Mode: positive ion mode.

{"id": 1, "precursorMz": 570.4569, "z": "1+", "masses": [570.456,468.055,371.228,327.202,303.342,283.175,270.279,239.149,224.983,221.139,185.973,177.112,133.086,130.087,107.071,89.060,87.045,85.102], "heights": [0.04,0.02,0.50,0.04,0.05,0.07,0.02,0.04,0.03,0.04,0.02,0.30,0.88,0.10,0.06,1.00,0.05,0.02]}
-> Ion C29H64NO9+, likely [M+NH4]+ of C29H60O9; structure open. It comes off at 13.0 min.
Possible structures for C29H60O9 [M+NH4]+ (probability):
- 26% CCCCCCCCCCCC(C)OCCOCCOCCOCCOCCOCCOCCOCCO
- 14% CCCCCCCCCCCCCOCCOCCOCCOCCOCCOCCOCCOCCO
- 4% CCCCCCCCCCC(CC)OCCOCCOCCOCCOCCOCCOCCOCCO (in silico)
- 3% CCCCCCC(CCCCCC)OCCOCCOCCOCCOCCOCCOCCOCCO (in silico)
- 53% none of these
Peak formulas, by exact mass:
- 87.045: C4H7O2+
- 89.060: C4H9O2+
- 107.071: C4H11O3+
- 133.086: C6H13O3+
- 177.112: C8H17O4+
- 221.139: C10H21O5+
- 283.175: C12H27O7+
- 327.202: C14H31O8+
- 371.228: C16H35O9+
- 570.456: C29H64NO9+ (precursor)

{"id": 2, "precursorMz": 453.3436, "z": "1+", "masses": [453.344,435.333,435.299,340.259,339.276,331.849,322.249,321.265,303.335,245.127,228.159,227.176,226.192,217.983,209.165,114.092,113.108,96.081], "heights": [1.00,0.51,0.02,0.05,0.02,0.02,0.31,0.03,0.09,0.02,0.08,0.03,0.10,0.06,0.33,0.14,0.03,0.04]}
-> The ion is C24H45N4O4+. Class: Lactams. It comes off at 6.2 min.
Peak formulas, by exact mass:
- 96.081: C6H10N+
- 113.108: C6H13N2+
- 114.092: C6H12NO+
- 209.165: C12H21N2O+
- 226.192: C12H24N3O+
- 227.176: C12H23N2O2+
- 228.159: C12H22NO3+
- 321.265: C18H33N4O+
- 322.249: C18H32N3O2+
- 339.276: C18H35N4O2+
- 340.259: C18H34N3O3+
- 435.333: C24H43N4O3+ (loss of H2O)
- 453.344: C24H45N4O4+ (precursor)

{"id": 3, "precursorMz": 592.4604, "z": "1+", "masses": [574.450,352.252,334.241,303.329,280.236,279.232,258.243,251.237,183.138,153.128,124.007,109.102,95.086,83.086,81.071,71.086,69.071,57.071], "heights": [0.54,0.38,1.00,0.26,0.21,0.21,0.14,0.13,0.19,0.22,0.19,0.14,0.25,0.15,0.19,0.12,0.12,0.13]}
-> Ion C32H66NO6S+, likely [M+H]+ of C32H65NO6S; structure open. Class: Fatty Acyls. It comes off at 11.8 min.
Possible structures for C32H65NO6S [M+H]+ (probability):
- 21% CC(C)CCCCCCCCCCCC(O)C(CS(=O)(=O)O)NC(=O)C(O)CCCCCCCCCCC(C)C
- 12% CCCCCCCCCCCCCCC(O)C(CS(=O)(=O)O)NC(=O)C(O)CCCCCCCCCCCCC
- 67% none of these
Peak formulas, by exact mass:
- 57.071: C4H9+
- 69.071: C5H9+
- 71.086: C5H11+
- 81.071: C6H9+
- 83.086: C6H11+
- 95.086: C7H11+
- 109.102: C8H13+
- 124.007: C2H6NO3S+
- 153.128: C10H17O+
- 183.138: C11H19O2+
- 251.237: C17H31O+
- 258.243: C15H32NO2+
- 279.232: C18H31O2+
- 334.241: C17H36NO3S+
- 352.252: C17H38NO4S+
- 574.450: C32H64NO5S+ (loss of H2O)

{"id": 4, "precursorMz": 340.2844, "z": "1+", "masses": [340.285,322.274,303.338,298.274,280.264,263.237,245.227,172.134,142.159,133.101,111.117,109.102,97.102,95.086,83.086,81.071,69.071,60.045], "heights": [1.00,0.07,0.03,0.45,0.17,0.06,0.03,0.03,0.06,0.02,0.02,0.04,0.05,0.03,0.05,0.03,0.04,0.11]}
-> The ion is C20H38NO3+. It comes off at 12.8 min.
Peak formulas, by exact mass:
- 60.045: C2H6NO+
- 69.071: C5H9+
- 81.071: C6H9+
- 83.086: C6H11+
- 95.086: C7H11+
- 97.102: C7H13+
- 109.102: C8H13+
- 111.117: C8H15+
- 133.101: C10H13+
- 142.159: C9H20N+
- 172.134: C9H18NO2+
- 245.227: C18H29+ (loss of C2H9NO3)
- 263.237: C18H31O+ (loss of C2H7NO2)
- 280.264: C18H34NO+ (loss of C2H4O2)
- 298.274: C18H36NO2+ (loss of C2H2O)
- 322.274: C20H36NO2+ (loss of H2O)
- 340.285: C20H38NO3+ (precursor)

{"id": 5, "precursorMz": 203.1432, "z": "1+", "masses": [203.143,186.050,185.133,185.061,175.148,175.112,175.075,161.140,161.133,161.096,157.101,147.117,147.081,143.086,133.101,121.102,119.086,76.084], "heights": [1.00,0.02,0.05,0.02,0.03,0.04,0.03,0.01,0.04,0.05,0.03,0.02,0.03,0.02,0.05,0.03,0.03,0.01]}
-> The ion is C14H19O+. It comes off at 9.1 min.
Peak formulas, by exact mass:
- 119.086: C9H11+ (loss of C5H8O)
- 121.102: C9H13+ (loss of C5H6O)
- 133.101: C10H13+ (loss of C4H6O)
- 143.086: C11H11+ (loss of C3H8O)
- 147.081: C10H11O+ (loss of C4H8)
- 147.117: C11H15+ (loss of C3H4O)
- 157.101: C12H13+ (loss of C2H6O)
- 161.096: C11H13O+ (loss of C3H6)
- 161.133: C12H17+ (loss of C2H2O)
- 175.112: C12H15O+ (loss of C2H4)
- 175.148: C13H19+ (loss of CO)
- 185.133: C14H17+ (loss of H2O)
- 203.143: C14H19O+ (precursor)

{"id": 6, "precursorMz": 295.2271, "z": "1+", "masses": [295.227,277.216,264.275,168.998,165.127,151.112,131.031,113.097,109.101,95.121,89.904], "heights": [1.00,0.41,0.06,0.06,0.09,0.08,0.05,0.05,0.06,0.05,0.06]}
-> Ion C18H31O3+, likely [M+H]+ of C18H30O3; structure open. It comes off at 10.9 min.
Peak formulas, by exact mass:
- 109.101: C8H13+
- 113.097: C7H13O+
- 151.112: C10H15O+
- 165.127: C11H17O+
- 277.216: C18H29O2+ (loss of H2O)
- 295.227: C18H31O3+ (precursor)

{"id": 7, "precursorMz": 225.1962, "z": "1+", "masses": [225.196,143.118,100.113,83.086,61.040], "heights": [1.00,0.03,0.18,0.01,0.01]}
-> Dicyclohexylurea, O=C(NC1CCCCC1)NC1CCCCC1; C13H24N2O, [M+H]+. No standard was run. It comes off at 10.1 min.
Possible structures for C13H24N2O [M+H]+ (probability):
- 98% Dicyclohexylurea, O=C(NC1CCCCC1)NC1CCCCC1
- 2% none of these
Peak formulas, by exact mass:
- 83.086: C6H11+
- 100.113: C6H14N+
- 143.118: C7H15N2O+ (loss of C6H10)
- 225.196: C13H25N2O+ (precursor)

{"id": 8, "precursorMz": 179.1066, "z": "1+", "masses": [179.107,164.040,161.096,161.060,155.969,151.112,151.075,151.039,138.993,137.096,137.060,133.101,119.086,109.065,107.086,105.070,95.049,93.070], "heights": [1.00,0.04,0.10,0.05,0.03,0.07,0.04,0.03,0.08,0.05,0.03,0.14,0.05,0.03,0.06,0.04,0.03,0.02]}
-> The ion is C11H15O2+. May be an in-source fragment. It comes off at 0.5 min.
Peak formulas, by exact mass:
- 93.070: C7H9+ (loss of C4H6O2)
- 95.049: C6H7O+ (loss of C5H8O)
- 105.070: C8H9+ (loss of C3H6O2)
- 107.086: C8H11+ (loss of C3H4O2)
- 109.065: C7H9O+ (loss of C4H6O)
- 119.086: C9H11+ (loss of C2H4O2)
- 133.101: C10H13+ (loss of CH2O2)
- 137.060: C8H9O2+ (loss of C3H6)
- 137.096: C9H13O+ (loss of C2H2O)
- 151.075: C9H11O2+ (loss of C2H4)
- 151.112: C10H15O+ (loss of CO)
- 161.096: C11H13O+ (loss of H2O)
- 179.107: C11H15O2+ (precursor)

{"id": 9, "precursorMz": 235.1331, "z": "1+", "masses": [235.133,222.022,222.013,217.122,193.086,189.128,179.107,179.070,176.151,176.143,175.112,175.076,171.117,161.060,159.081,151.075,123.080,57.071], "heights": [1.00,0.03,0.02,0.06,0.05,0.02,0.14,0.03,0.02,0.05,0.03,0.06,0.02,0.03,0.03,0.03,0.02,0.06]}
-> The ion is C14H19O3+. It comes off at 11.1 min.
Peak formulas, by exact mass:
- 57.071: C4H9+
- 123.080: C8H11O+
- 151.075: C9H11O2+ (loss of C5H8O)
- 159.081: C11H11O+ (loss of C3H8O2)
- 161.060: C10H9O2+ (loss of C4H10O)
- 171.117: C13H15+ (loss of CH2O2 + H2O)
- 175.076: C11H11O2+ (loss of C3H8O)
- 175.112: C12H15O+ (loss of C2H4O2)
- 179.070: C10H11O3+ (loss of C4H8)
- 179.107: C11H15O2+ (loss of C3H4O)
- 189.128: C13H17O+ (loss of CH2O2)
- 193.086: C11H13O3+ (loss of C3H6)
- 217.122: C14H17O2+ (loss of H2O)
- 235.133: C14H19O3+ (precursor)

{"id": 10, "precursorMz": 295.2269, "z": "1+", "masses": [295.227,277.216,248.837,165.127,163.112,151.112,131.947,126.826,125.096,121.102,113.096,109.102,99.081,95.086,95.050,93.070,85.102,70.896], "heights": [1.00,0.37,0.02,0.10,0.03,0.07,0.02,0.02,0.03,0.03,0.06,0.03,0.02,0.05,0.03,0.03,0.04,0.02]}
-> Ion C18H31O3+, likely [M+H]+ of C18H30O3; structure open. It comes off at 11.6 min.
Peak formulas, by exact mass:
- 85.102: C6H13+
- 93.070: C7H9+
- 95.050: C6H7O+
- 95.086: C7H11+
- 99.081: C6H11O+
- 109.102: C8H13+
- 113.096: C7H13O+
- 121.102: C9H13+
- 125.096: C8H13O+
- 151.112: C10H15O+
- 163.112: C11H15O+
- 165.127: C11H17O+
- 277.216: C18H29O2+ (loss of H2O)
- 295.227: C18H31O3+ (precursor)

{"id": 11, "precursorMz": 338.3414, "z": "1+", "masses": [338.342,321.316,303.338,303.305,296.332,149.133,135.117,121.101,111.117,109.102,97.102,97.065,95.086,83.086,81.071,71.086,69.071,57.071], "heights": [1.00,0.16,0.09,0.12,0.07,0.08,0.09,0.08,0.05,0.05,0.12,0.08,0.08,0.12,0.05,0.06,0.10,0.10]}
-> [M+H]+ of FA 22:1 amide, C22H43NO. It comes off at 12.6 min.
Peak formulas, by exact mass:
- 57.071: C4H9+
- 69.071: C5H9+
- 71.086: C5H11+
- 81.071: C6H9+
- 83.086: C6H11+
- 95.086: C7H11+
- 97.065: C6H9O+
- 97.102: C7H13+
- 109.102: C8H13+
- 111.117: C8H15+
- 121.101: C9H13+
- 135.117: C10H15+
- 149.133: C11H17+
- 296.332: C20H42N+ (loss of C2H2O)
- 303.305: C22H39+ (loss of H2O + NH3)
- 321.316: C22H41O+ (loss of NH3)
- 338.342: C22H44NO+ (precursor)

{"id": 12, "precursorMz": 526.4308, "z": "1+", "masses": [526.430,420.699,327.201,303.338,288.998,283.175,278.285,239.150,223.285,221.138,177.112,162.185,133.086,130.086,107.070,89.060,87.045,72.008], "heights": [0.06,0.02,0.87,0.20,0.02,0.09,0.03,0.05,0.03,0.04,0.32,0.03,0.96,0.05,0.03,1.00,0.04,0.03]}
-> Ion C27H60NO8+, likely [M+NH4]+ of C27H56O8; structure open. It comes off at 13.0 min.
Possible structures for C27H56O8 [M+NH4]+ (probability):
- 19% CCCCCCCCCCCCCOCCOCCOCCOCCOCCOCCOCCO
- 10% CCCCCCCCCCCC(C)OCCOCCOCCOCCOCCOCCOCCO (in silico)
- 71% none of these
Peak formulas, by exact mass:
- 87.045: C4H7O2+
- 239.150: C10H23O6+
- 327.201: C14H31O8+
- 526.430: C27H60NO8+ (precursor)

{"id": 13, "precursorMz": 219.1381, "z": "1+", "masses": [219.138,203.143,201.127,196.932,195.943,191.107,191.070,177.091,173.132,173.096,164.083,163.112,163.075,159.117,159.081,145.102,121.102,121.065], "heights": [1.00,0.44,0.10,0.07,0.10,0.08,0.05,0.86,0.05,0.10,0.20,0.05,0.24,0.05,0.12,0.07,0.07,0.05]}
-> The ion is C14H19O2+. It comes off at 7.1 min.
Peak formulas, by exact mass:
- 121.065: C8H9O+ (loss of C6H10O)
- 121.102: C9H13+ (loss of C5H6O2)
- 145.102: C11H13+ (loss of C3H6O2)
- 159.081: C11H11O+ (loss of C3H8O)
- 159.117: C12H15+ (loss of C2H4O2)
- 163.075: C10H11O2+ (loss of C4H8)
- 163.112: C11H15O+ (loss of C3H4O)
- 164.083: C10H12O2+•
- 173.096: C12H13O+ (loss of C2H6O)
- 177.091: C11H13O2+ (loss of C3H6)
- 191.107: C12H15O2+ (loss of C2H4)
- 201.127: C14H17O+ (loss of H2O)
- 219.138: C14H19O2+ (precursor)

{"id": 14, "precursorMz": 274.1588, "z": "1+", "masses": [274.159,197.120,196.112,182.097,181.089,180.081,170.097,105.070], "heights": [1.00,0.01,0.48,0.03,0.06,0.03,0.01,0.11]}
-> Ion C20H20N+, likely [M+H]+ of C20H19N; structure open. It comes off at 12.8 min.
Possible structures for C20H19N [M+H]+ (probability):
- 43% N-phenyl-2-(1-phenylethyl)aniline, CC(c1ccccc1)c1ccccc1Nc1ccccc1
- 8% CC(c1ccccc1)c1cccc(-c2ccccc2)c1N (in silico)
- 49% none of these
Peak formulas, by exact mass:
- 105.070: C8H9+
- 180.081: C13H10N+ (loss of C7H10)
- 181.089: C13H11N+•
- 182.097: C13H12N+ (loss of C7H8)
- 196.112: C14H14N+ (loss of C6H6)
- 274.159: C20H20N+ (precursor)

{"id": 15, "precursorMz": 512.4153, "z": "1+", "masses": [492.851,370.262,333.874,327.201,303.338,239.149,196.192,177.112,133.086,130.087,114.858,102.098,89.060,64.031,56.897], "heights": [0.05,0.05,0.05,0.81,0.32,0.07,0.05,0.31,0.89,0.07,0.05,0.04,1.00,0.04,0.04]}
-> Ion C26H58NO8+, likely [M+NH4]+ of C26H54O8; structure open. It comes off at 12.6 min.
Possible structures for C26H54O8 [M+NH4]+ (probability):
- 30% Dodecylheptaglycol, CCCCCCCCCCCCOCCOCCOCCOCCOCCOCCOCCO
- 5% CCCCCCCCCCC(C)OCCOCCOCCOCCOCCOCCOCCO (in silico)
- 65% none of these
Peak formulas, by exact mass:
- 89.060: C4H9O2+
- 133.086: C6H13O3+
- 177.112: C8H17O4+
- 327.201: C14H31O8+

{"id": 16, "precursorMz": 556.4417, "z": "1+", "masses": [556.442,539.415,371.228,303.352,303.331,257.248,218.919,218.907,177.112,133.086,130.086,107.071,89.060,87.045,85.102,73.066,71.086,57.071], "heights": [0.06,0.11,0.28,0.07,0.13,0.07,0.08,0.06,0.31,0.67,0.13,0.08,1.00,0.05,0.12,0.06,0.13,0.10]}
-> The ion is C28H62NO9+. It comes off at 12.7 min.
Peak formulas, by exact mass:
- 57.071: C4H9+
- 71.086: C5H11+
- 73.066: C4H9O+
- 85.102: C6H13+
- 87.045: C4H7O2+
- 89.060: C4H9O2+
- 107.071: C4H11O3+
- 133.086: C6H13O3+
- 177.112: C8H17O4+
- 257.248: C16H33O2+
- 371.228: C16H35O9+
- 556.442: C28H62NO9+ (precursor)

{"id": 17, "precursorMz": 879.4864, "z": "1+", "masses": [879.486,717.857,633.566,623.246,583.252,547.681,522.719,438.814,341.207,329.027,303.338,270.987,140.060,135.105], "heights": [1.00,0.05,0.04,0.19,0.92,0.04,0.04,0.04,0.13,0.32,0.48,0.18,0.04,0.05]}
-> Not annotated. It comes off at 11.9 min.

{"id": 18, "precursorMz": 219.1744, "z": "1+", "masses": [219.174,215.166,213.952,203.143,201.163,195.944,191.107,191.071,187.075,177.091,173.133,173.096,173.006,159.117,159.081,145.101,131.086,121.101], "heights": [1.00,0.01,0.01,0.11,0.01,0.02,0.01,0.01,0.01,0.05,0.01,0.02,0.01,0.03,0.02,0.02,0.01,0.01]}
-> The ion is C15H23O+. It comes off at 7.3 min.
Peak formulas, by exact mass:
- 121.101: C9H13+ (loss of C6H10O)
- 131.086: C10H11+ (loss of C5H12O)
- 145.101: C11H13+ (loss of C4H10O)
- 159.117: C12H15+ (loss of C3H8O)
- 173.133: C13H17+ (loss of C2H6O)
- 203.143: C14H19O+ (loss of CH4)
- 219.174: C15H23O+ (precursor)

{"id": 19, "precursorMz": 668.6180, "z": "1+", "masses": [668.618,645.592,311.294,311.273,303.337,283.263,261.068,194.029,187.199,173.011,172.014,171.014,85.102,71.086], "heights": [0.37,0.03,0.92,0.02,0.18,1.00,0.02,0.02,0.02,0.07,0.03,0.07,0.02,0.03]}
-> Best ion formula, uncertain: C41H82NO5+. It comes off at 12.6 min.
Peak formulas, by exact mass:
- 283.263: C18H35O2+
- 311.294: C20H39O2+
- 668.618: C41H82NO5+ (precursor)

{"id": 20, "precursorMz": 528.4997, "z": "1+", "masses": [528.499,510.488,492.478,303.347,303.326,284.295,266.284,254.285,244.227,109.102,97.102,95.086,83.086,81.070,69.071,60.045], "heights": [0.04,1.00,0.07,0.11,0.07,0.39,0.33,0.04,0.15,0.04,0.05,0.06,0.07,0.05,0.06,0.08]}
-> Ion C32H66NO4+, likely [M+H]+ of C32H65NO4; structure open. It comes off at 13.0 min.
Peak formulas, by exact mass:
- 60.045: C2H6NO+
- 69.071: C5H9+
- 81.070: C6H9+
- 83.086: C6H11+
- 95.086: C7H11+
- 97.102: C7H13+
- 109.102: C8H13+
- 244.227: C14H30NO2+
- 254.285: C17H36N+
- 266.284: C18H36N+
- 284.295: C18H38NO+
- 492.478: C32H62NO2+ (loss of 2 H2O)
- 510.488: C32H64NO3+ (loss of H2O)
- 528.499: C32H66NO4+ (precursor)

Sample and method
Acquired on: Orbitrap QExactive HF
Study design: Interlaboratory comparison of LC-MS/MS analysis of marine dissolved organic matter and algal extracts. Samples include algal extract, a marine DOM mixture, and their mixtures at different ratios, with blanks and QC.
Run type: blank
Project: DOM Interlab-LCMS 2021 - lab15
Tags: DOM, Interlab Study
MassIVE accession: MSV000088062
